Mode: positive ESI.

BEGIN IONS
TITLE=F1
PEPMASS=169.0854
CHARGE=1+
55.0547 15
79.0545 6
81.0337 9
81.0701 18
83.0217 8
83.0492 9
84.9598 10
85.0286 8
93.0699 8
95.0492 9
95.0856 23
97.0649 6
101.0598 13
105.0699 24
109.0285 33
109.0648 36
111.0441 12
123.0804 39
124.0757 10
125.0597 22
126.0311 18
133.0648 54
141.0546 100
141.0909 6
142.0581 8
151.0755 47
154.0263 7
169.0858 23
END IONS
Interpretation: Ion formula C9H13O3+; adduct and structure open. Estimated probability 1.00. It comes off at 1.2 min.
Peak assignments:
  169.0858: precursor
  151.0755: C9H11O2+ loss of H2O
  141.0909: C8H13O2+ loss of CO
  141.0546: C7H9O3+ loss of C2H4
  133.0648: C9H9O+ loss of 2 H2O
  126.0311: C6H6O3+•
  125.0597: C7H9O2+ loss of C2H4O
  123.0804: C8H11O+ loss of CH2O2
  111.0441: C6H7O2+ loss of C3H6O
  109.0648: C7H9O+ loss of C2H4O2
  109.0285: C6H5O2+ loss of C3H8O
  105.0699: C8H9+ loss of CH2O2 + H2O
  101.0598: C5H9O2+ loss of C4H4O
  97.0649: C6H9O+ loss of C3H4O2
  95.0856: C7H11+ loss of C2H2O3
  95.0492: C6H7O+ loss of C3H6O2
  93.0699: C7H9+ loss of C2H4O3
  85.0286: C4H5O2+ loss of C5H8O
  83.0492: C5H7O+ loss of C4H6O2
  81.0701: C6H9+ loss of C3H4O3
  81.0337: C5H5O+ loss of C4H8O2
  79.0545: C6H7+ loss of C3H6O3
  55.0547: C4H7+

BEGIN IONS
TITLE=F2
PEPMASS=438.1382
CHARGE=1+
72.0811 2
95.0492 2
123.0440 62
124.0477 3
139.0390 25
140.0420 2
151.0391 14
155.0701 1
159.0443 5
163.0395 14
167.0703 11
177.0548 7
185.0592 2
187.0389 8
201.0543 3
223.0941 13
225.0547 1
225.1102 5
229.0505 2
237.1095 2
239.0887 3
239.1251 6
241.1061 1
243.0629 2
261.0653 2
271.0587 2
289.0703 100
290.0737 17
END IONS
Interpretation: Ion C20H24NO10+, likely [M+NH4]+ of C20H20O10; structure open. Class: Flavonoids. Estimated probability 0.98. It comes off at 1.5 min.
Peak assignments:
  289.0703: C15H13O6+
  187.0389: C11H7O3+
  177.0548: C10H9O3+
  167.0703: C9H11O3+
  163.0395: C9H7O3+
  159.0443: C10H7O2+
  151.0391: C8H7O3+
  139.0390: C7H7O3+
  123.0440: C7H7O2+

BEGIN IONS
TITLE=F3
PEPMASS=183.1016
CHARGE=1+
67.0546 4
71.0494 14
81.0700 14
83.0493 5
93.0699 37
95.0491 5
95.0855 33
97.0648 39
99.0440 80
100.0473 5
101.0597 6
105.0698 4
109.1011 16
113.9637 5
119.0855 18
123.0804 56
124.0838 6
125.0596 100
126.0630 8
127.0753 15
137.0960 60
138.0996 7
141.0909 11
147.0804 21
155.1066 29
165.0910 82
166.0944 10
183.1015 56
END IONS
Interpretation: Ion formula C10H15O3+; adduct and structure open. Estimated probability 1.00. It comes off at 1.5 min.
Peak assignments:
  183.1015: precursor
  165.0910: C10H13O2+ loss of H2O
  155.1066: C9H15O2+ loss of CO
  147.0804: C10H11O+ loss of 2 H2O
  141.0909: C8H13O2+ loss of C2H2O
  137.0960: C9H13O+ loss of CH2O2
  127.0753: C7H11O2+ loss of C3H4O
  125.0596: C7H9O2+ loss of C3H6O
  123.0804: C8H11O+ loss of C2H4O2
  119.0855: C9H11+ loss of CH2O2 + H2O
  109.1011: C8H13+ loss of C2H2O3
  105.0698: C8H9+ loss of C2H6O3
  101.0597: C5H9O2+ loss of C5H6O
  99.0440: C5H7O2+ loss of C5H8O
  97.0648: C6H9O+ loss of C4H6O2
  95.0855: C7H11+ loss of C3H4O3
  95.0491: C6H7O+ loss of C4H8O2
  93.0699: C7H9+ loss of C3H6O3
  83.0493: C5H7O+
  81.0700: C6H9+
  71.0494: C4H7O+
  67.0546: C5H7+

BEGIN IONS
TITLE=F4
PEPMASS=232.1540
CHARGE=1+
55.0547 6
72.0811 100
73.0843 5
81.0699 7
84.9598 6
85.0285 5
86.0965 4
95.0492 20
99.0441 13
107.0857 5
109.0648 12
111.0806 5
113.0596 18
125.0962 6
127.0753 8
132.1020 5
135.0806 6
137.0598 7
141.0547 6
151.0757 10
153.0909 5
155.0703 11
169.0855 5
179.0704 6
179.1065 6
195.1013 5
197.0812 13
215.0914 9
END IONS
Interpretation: Ion formula C11H22NO4+; adduct and structure open. Estimated probability 0.90. It comes off at 1.3 min.
Peak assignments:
  179.1065: C11H15O2+ loss of 2 H2O + NH3
  169.0855: C9H13O3+ loss of C2H9NO
  155.0703: C8H11O3+ loss of C3H11NO
  153.0909: C9H13O2+ loss of C2H9NO2
  151.0757: C9H11O2+ loss of C2H11NO2
  137.0598: C8H9O2+ loss of C3H13NO2
  135.0806: C9H11O+ loss of C2H11NO3
  127.0753: C7H11O2+
  125.0962: C8H13O+
  113.0596: C6H9O2+
  111.0806: C7H11O+
  109.0648: C7H9O+
  107.0857: C8H11+
  99.0441: C5H7O2+
  95.0492: C6H7O+
  85.0285: C4H5O2+
  81.0699: C6H9+
  55.0547: C4H7+

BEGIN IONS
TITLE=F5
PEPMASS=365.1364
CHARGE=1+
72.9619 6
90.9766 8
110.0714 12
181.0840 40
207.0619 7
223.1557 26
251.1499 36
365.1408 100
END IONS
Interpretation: Unknown. It comes off at 1.2 min.

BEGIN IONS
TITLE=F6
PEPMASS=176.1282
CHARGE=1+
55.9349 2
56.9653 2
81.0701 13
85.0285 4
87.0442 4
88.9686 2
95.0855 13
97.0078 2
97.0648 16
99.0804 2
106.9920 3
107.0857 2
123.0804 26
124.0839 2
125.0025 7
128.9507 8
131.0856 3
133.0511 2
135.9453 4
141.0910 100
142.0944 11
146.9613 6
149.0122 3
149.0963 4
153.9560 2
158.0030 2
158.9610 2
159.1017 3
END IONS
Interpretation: Ion C8H18NO3+, likely [M+NH4]+ of C8H14O3; structure open. Estimated probability 0.94. It comes off at 1.4 min.
Peak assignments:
  141.0910: C8H13O2+ loss of H2O + NH3
  123.0804: C8H11O+ loss of 2 H2O + NH3
  97.0648: C6H9O+ loss of C2H9NO2
  95.0855: C7H11+ loss of CH7NO3
  81.0701: C6H9+ loss of C2H9NO3
Ranked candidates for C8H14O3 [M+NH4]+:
  5-ethyl-5-[(1R)-1-hydroxyethyl]oxolan-2-one, CCC1(C(C)O)CCC(=O)O1: 0.05
  4-ethyl-5-oxohexanoic acid, CCC(CCC(=O)O)C(C)=O: 0.05
  6-(1-hydroxyethyl)-5-methyloxan-2-one, CC(O)C1OC(=O)CCC1C: 0.04
  none of these: 0.86

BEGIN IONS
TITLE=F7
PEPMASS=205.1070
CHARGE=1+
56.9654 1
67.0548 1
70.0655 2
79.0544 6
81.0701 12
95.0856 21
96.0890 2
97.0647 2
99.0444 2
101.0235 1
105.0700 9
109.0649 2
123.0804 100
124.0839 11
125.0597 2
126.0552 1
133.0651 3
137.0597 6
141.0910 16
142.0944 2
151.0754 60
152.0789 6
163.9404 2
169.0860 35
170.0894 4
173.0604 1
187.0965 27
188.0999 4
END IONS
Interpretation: Level 3: related to the [M+H]+ ion of Hydroxysebacic acid, O=C(O)CCCCCCC(O)CC(=O)O, with -CH2 (-14.0157 Da). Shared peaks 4, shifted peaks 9. Formula C9H16O5, [M+H]+. Treat the relationship as a lead only. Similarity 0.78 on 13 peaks. It comes off at 1.5 min.
Peak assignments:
  187.0965: C9H15O4+ loss of H2O
  169.0860: C9H13O3+ loss of 2 H2O
  151.0754: C9H11O2+ loss of 3 H2O
  141.0910: C8H13O2+ loss of CH2O2 + H2O
  133.0651: C9H9O+ loss of H8O4
  123.0804: C8H11O+ loss of CH6O4
  109.0649: C7H9O+ loss of C2H8O4
  105.0700: C8H9+
  101.0235: C4H5O3+
  99.0444: C5H7O2+
  95.0856: C7H11+
  81.0701: C6H9+
  79.0544: C6H7+
  67.0548: C5H7+

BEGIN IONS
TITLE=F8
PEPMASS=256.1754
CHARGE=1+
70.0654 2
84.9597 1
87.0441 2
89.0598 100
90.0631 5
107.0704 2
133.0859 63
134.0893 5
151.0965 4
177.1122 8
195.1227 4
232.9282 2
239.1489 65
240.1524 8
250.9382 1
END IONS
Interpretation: pentaethylene glycol, OCCOCCOCCOCCOCCO; C10H22O6, [M+NH4]+. No standard was run. Estimated probability 0.91. It comes off at 1.2 min.
Peak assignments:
  239.1489: C10H23O6+ loss of NH3
  195.1227: C8H19O5+ loss of C2H7NO
  177.1122: C8H17O4+ loss of C2H9NO2
  151.0965: C6H15O4+
  133.0859: C6H13O3+
  89.0598: C4H9O2+
Ranked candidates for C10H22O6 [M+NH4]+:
  pentaethylene glycol, OCCOCCOCCOCCOCCO: 0.91
  none of these: 0.09

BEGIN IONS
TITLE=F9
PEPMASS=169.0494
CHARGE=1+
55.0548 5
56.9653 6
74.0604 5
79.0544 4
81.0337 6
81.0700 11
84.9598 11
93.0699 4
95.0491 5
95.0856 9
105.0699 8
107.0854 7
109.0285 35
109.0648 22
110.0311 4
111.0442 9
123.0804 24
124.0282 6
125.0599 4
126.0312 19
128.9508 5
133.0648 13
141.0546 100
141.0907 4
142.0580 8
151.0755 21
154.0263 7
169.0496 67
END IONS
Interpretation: Ion C8H9O4+, likely [M+H]+ of C8H8O4; structure open. Estimated probability 0.96. It comes off at 1.4 min.
Peak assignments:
  169.0496: precursor
  141.0546: C7H9O3+ loss of CO
  126.0312: C6H6O3+•
  125.0599: C7H9O2+ loss of CO2
  111.0442: C6H7O2+ loss of C2H2O2
  109.0285: C6H5O2+ loss of C2H4O2
  95.0491: C6H7O+ loss of C2H2O3
  81.0700: C6H9+ loss of C2O4
  81.0337: C5H5O+ loss of C3H4O3
  55.0548: C4H7+
Ranked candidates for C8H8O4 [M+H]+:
  2,6-Dimethoxyquinone, COC1=CC(=O)C=C(OC)C1=O: 0.18
  2,5-Dimethoxy-1,4-benzoquinone, COC1=CC(=O)C(OC)=CC1=O: 0.14
  4,5-dimethoxycyclohexa-3,5-diene-1,2-dione, COC1=CC(=O)C(=O)C=C1OC: 0.05
  3,5-dimethoxycyclohexa-3,5-diene-1,2-dione, COC1=CC(=O)C(=O)C(OC)=C1: 0.04
  none of these: 0.59

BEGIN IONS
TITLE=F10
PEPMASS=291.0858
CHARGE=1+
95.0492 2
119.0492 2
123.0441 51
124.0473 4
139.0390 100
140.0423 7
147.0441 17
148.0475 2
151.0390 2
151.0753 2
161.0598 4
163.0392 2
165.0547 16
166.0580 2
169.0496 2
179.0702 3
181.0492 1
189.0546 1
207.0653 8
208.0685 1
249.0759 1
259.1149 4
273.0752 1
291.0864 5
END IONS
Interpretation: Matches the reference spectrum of epicatechin. Formula C15H14O6, ion [M+H]+, structure Oc1cc(O)c2c(c1)OC(c1ccc(O)c(O)c1)C(O)C2. Alternative with the same formula: 3`,4,4`,5,7-Pentahydroxyflavan (Oc1cc(O)c2c(c1)OC(c1ccc(O)c(O)c1)CC2O). Compound class: Phenylpropanoids and polyketides / Flavonoids. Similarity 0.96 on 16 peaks. It comes off at 1.5 min.
Peak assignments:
  291.0864: precursor
  249.0759: C13H13O5+ loss of C2H2O
  207.0653: C11H11O4+ loss of C4H4O2
  189.0546: C11H9O3+
  181.0492: C9H9O4+
  179.0702: C10H11O3+
  169.0496: C8H9O4+
  165.0547: C9H9O3+
  163.0392: C9H7O3+
  161.0598: C10H9O2+
  151.0390: C8H7O3+
  147.0441: C9H7O2+
  139.0390: C7H7O3+
  123.0441: C7H7O2+
  119.0492: C8H7O+
  95.0492: C6H7O+

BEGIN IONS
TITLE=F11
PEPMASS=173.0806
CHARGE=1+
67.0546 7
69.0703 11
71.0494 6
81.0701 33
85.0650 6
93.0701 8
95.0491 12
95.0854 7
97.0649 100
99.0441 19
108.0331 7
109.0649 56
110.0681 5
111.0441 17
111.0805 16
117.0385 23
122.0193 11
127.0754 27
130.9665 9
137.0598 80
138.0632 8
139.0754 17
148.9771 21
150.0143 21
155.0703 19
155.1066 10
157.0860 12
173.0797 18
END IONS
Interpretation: Ion formula C8H13O4+; adduct and structure open. Estimated probability 0.99. It comes off at 1.3 min.
Peak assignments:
  173.0797: precursor
  155.0703: C8H11O3+ loss of H2O
  137.0598: C8H9O2+ loss of 2 H2O
  127.0754: C7H11O2+ loss of CH2O2
  111.0805: C7H11O+ loss of CH2O3
  111.0441: C6H7O2+ loss of C2H6O2
  109.0649: C7H9O+ loss of CH2O2 + H2O
  99.0441: C5H7O2+ loss of C3H6O2
  97.0649: C6H9O+ loss of C2H4O3
  95.0854: C7H11+ loss of CH2O4
  95.0491: C6H7O+ loss of C2H6O3
  93.0701: C7H9+ loss of CH4O4
  85.0650: C5H9O+ loss of C3H4O3
  81.0701: C6H9+ loss of C2H4O4
  71.0494: C4H7O+
  69.0703: C5H9+
  67.0546: C5H7+

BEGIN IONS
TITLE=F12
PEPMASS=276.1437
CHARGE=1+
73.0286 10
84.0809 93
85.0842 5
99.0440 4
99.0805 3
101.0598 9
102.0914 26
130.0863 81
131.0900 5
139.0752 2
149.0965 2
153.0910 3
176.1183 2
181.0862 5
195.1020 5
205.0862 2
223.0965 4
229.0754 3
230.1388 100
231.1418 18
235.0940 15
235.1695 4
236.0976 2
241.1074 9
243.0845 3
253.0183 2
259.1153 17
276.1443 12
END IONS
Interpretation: Ion C12H22NO6+, likely [M+H]+ of C12H21NO6; structure open. Class: Carboxylic acids and derivatives. Estimated probability 0.86. It comes off at 1.4 min.
Peak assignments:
  276.1443: precursor
  241.1074: C12H17O5+ loss of H2O + NH3
  230.1388: C11H20NO4+ loss of CH2O2
  223.0965: C12H15O4+ loss of 2 H2O + NH3
  195.1020: C11H15O3+ loss of CH7NO3
  181.0862: C10H13O3+ loss of C2H9NO3
  130.0863: C6H12NO2+
  102.0914: C5H12NO+
  101.0598: C5H9O2+
  84.0809: C5H10N+
  73.0286: C3H5O2+

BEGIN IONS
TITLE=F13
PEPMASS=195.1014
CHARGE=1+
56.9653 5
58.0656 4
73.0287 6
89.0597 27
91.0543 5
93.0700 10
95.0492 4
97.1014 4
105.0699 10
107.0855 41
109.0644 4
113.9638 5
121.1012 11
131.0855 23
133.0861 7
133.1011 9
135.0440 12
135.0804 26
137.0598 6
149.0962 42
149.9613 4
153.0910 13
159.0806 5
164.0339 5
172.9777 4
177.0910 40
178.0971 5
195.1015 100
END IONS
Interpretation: Ion formula C11H15O3+; adduct and structure open. Estimated probability 1.00. It comes off at 1.4 min.
Peak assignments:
  195.1015: precursor
  177.0910: C11H13O2+ loss of H2O
  159.0806: C11H11O+ loss of 2 H2O
  153.0910: C9H13O2+ loss of C2H2O
  149.0962: C10H13O+ loss of CH2O2
  137.0598: C8H9O2+ loss of C3H6O
  135.0804: C9H11O+ loss of C2H4O2
  135.0440: C8H7O2+ loss of C3H8O
  133.1011: C10H13+ loss of CH2O3
  131.0855: C10H11+ loss of CH2O2 + H2O
  121.1012: C9H13+ loss of C2H2O3
  109.0644: C7H9O+ loss of C4H6O2
  107.0855: C8H11+ loss of C3H4O3
  105.0699: C8H9+ loss of C3H6O3
  97.1014: C7H13+ loss of C4H2O3
  95.0492: C6H7O+
  93.0700: C7H9+
  91.0543: C7H7+
  73.0287: C3H5O2+

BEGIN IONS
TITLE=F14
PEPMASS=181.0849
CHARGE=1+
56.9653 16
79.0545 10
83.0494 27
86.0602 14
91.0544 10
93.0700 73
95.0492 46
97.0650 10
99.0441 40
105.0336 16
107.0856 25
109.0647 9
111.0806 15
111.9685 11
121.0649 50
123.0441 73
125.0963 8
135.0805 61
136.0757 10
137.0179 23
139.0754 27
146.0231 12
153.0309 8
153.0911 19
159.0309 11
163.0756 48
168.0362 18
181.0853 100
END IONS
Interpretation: Ion formula C10H13O3+; adduct and structure open. Estimated probability 1.00. It comes off at 1.3 min.
Peak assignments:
  181.0853: precursor
  163.0756: C10H11O2+ loss of H2O
  153.0911: C9H13O2+ loss of CO
  139.0754: C8H11O2+ loss of C2H2O
  135.0805: C9H11O+ loss of CH2O2
  125.0963: C8H13O+ loss of C2O2
  123.0441: C7H7O2+ loss of C3H6O
  121.0649: C8H9O+ loss of C2H4O2
  111.0806: C7H11O+ loss of C3H2O2
  109.0647: C7H9O+ loss of C3H4O2
  107.0856: C8H11+ loss of C2H2O3
  105.0336: C7H5O+ loss of C3H8O2
  99.0441: C5H7O2+ loss of C5H6O
  97.0650: C6H9O+ loss of C4H4O2
  95.0492: C6H7O+ loss of C4H6O2
  93.0700: C7H9+ loss of C3H4O3
  91.0544: C7H7+ loss of C3H6O3
  83.0494: C5H7O+ loss of C5H6O2
  79.0545: C6H7+

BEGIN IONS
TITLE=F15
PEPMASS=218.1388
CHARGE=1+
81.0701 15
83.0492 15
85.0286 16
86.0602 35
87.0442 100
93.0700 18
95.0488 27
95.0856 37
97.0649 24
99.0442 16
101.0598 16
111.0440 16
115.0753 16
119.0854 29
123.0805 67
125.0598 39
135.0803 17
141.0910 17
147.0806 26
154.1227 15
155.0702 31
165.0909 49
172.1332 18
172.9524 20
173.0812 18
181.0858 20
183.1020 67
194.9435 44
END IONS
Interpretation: Ion formula C10H20NO4+; adduct and structure open. Estimated probability 0.93. It comes off at 1.3 min.
Peak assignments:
  183.1020: C10H15O3+ loss of H2O + NH3
  173.0812: C8H13O4+ loss of C2H7N
  172.1332: C9H18NO2+ loss of CH2O2
  165.0909: C10H13O2+ loss of 2 H2O + NH3
  155.0702: C8H11O3+ loss of C2H9NO
  154.1227: C9H16NO+ loss of CH2O2 + H2O
  147.0806: C10H11O+ loss of H9NO3
  141.0910: C8H13O2+ loss of C2H7NO2
  135.0803: C9H11O+ loss of CH9NO3
  125.0598: C7H9O2+ loss of C3H11NO2
  123.0805: C8H11O+ loss of C2H9NO3
  119.0854: C9H11+ loss of CH9NO4
  115.0753: C6H11O2+
  111.0440: C6H7O2+
  101.0598: C5H9O2+
  99.0442: C5H7O2+
  97.0649: C6H9O+
  95.0856: C7H11+
  95.0488: C6H7O+
  93.0700: C7H9+
  87.0442: C4H7O2+
  85.0286: C4H5O2+
  83.0492: C5H7O+
  81.0701: C6H9+

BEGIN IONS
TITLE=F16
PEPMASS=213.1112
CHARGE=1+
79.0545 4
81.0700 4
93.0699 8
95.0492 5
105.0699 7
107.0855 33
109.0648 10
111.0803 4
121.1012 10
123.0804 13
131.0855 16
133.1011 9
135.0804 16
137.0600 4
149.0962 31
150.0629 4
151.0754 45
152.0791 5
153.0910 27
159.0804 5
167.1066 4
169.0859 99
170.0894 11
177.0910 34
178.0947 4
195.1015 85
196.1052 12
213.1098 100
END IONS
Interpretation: Not annotated. It comes off at 1.4 min.

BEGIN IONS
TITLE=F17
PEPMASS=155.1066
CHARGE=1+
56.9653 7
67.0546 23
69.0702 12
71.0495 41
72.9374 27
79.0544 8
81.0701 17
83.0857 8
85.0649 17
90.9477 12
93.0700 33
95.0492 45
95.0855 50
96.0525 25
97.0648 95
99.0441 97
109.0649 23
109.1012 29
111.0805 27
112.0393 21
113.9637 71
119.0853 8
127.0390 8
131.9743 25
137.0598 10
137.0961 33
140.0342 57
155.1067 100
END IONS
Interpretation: Ion formula C9H15O2+; adduct and structure open. Possibly formed in the source. Estimated probability 0.99. It comes off at 1.5 min.
Peak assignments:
  155.1067: precursor
  137.0961: C9H13O+ loss of H2O
  119.0853: C9H11+ loss of 2 H2O
  111.0805: C7H11O+ loss of C2H4O
  109.1012: C8H13+ loss of CH2O2
  109.0649: C7H9O+ loss of C2H6O
  99.0441: C5H7O2+ loss of C4H8
  97.0648: C6H9O+ loss of C3H6O
  95.0855: C7H11+ loss of C2H4O2
  95.0492: C6H7O+ loss of C3H8O
  93.0700: C7H9+ loss of C2H6O2
  85.0649: C5H9O+ loss of C4H6O
  83.0857: C6H11+ loss of C3H4O2
  81.0701: C6H9+ loss of C3H6O2
  79.0544: C6H7+ loss of C3H8O2
  71.0495: C4H7O+ loss of C5H8O
  69.0702: C5H9+ loss of C4H6O2
  67.0546: C5H7+ loss of C4H8O2

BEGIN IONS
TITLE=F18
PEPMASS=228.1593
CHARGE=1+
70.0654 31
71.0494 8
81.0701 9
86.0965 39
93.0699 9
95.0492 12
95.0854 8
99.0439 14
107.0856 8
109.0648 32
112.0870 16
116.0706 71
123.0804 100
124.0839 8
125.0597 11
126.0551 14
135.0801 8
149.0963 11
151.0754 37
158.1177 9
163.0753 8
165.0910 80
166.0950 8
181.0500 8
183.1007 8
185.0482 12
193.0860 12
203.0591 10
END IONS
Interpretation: Ion formula C12H22NO3+; adduct and structure open. Estimated probability 1.00. It comes off at 1.4 min.
Peak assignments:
  183.1007: C10H15O3+ loss of C2H7N
  165.0910: C10H13O2+ loss of C2H9NO
  158.1177: C8H16NO2+ loss of C4H6O
  151.0754: C9H11O2+ loss of C3H11NO
  149.0963: C10H13O+ loss of C2H9NO2
  135.0801: C9H11O+ loss of C3H11NO2
  125.0597: C7H9O2+
  123.0804: C8H11O+
  109.0648: C7H9O+
  107.0856: C8H11+
  99.0439: C5H7O2+
  95.0854: C7H11+
  95.0492: C6H7O+
  93.0699: C7H9+
  81.0701: C6H9+
  71.0494: C4H7O+

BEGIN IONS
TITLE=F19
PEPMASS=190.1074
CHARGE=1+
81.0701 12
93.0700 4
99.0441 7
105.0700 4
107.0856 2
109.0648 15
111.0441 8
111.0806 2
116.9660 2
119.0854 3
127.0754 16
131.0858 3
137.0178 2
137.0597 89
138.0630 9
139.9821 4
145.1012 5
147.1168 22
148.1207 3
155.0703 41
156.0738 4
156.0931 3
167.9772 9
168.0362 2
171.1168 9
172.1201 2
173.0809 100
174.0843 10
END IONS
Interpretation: Ion C8H16NO4+, likely [M+NH4]+ of C8H12O4; structure open. Estimated probability 0.94. It comes off at 1.3 min.
Peak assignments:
  173.0809: C8H13O4+ loss of NH3
  155.0703: C8H11O3+ loss of H2O + NH3
  137.0597: C8H9O2+ loss of 2 H2O + NH3
  127.0754: C7H11O2+ loss of CH5NO2
  111.0441: C6H7O2+ loss of C2H9NO2
  109.0648: C7H9O+ loss of CH7NO3
  99.0441: C5H7O2+ loss of C3H9NO2
  93.0700: C7H9+ loss of CH7NO4
  81.0701: C6H9+

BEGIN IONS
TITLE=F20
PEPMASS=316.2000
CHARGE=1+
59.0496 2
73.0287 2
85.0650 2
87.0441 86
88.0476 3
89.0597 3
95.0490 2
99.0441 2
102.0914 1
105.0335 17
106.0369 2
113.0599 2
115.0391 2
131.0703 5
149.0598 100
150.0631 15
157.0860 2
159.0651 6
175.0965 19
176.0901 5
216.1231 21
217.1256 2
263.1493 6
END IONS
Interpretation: Not annotated. It comes off at 1.4 min.

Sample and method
Organism or sample type: Homo sapiens
Mass spectrometer: Q Exactive
Run details: method: C18 reverse phase, positive ESI, Q Exactive; time: day 4; material: oral cavity swab; extract: ethanol-water (9:1)
Keywords: SEED, untargeted metabolomics, fecal
Accession: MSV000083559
